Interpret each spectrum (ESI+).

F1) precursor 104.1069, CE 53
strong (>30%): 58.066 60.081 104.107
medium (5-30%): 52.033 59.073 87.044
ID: Composition C5H14NO+; not identified further. Likely class: Organonitrogen compounds. Confidence 1.00. RT = 25.7 min.
Peak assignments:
  58.066 C3H8N+ (loss of C2H6O)
  60.081 C3H10N+ (loss of C2H4O)
  104.107 C5H14NO+ (precursor)

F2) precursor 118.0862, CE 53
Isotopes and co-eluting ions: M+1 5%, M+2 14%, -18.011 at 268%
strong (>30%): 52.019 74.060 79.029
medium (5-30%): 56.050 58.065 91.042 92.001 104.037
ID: Composition C5H12NO2+; not identified further. Confidence 0.99. RT = 25.7 min.
Peak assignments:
  52.019 C3H2N+ (loss of C2H10O2)
  56.050 C3H6N+ (loss of C2H6O2)
  58.065 C3H8N+ (loss of C2H4O2)
  74.060 C3H8NO+ (loss of C2H4O)

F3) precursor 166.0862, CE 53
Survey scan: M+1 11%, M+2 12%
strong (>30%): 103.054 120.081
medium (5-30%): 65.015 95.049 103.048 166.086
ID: Best structure, with high confidence: Phenylalanine, NC(Cc1ccccc1)C(=O)O (C9H11NO2, [M+H]+). Likely class: Carboxylic acids and derivatives. Confidence 0.94. RT = 25.8 min.
Peak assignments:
  95.049 C6H7O+ (loss of C3H5NO)
  103.054 C8H7+ (loss of CH5NO2)
  120.081 C8H10N+ phenylalanine immonium
  166.086 C9H12NO2+ (precursor)
Ranked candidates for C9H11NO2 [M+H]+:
  Phenylalanine, NC(Cc1ccccc1)C(=O)O: 0.94
  something else: 0.06

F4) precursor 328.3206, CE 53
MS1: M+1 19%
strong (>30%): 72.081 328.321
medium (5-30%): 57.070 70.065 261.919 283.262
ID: Likely formula C20H41NO2 ([M+H]+, ion C20H42NO2+). Likely class: Fatty Acyls. Confidence 0.98. RT = 25.8 min.
Peak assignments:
  57.070 C4H9+
  70.065 C4H8N+
  72.081 C4H10N+
  328.321 C20H42NO2+ (precursor)
Ranked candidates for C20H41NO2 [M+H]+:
  1-(dimethylamino)ethyl hexadecanoate, CCCCCCCCCCCCCCCC(=O)OC(C)N(C)C: 0.07
  2-(dimethylamino)ethyl hexadecanoate, CCCCCCCCCCCCCCCC(=O)OCCN(C)C: 0.04
  something else: 0.89

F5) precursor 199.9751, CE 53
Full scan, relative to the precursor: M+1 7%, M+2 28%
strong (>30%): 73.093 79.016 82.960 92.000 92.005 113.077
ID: Not annotated. RT = 25.9 min

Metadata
Mass spectrometer: Thermo Q Exactive Orbitrap
Preparation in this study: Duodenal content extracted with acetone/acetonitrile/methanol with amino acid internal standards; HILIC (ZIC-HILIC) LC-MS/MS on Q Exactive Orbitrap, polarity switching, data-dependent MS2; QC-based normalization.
Sample: run type: pooled QC; treatment group: Quality Control; material: Duodenum; chromatography: HILIC; Merck SeQuant ZIC-HILIC (150 x 2.1 mm, 5 µm); sample source: Quality Control
Project: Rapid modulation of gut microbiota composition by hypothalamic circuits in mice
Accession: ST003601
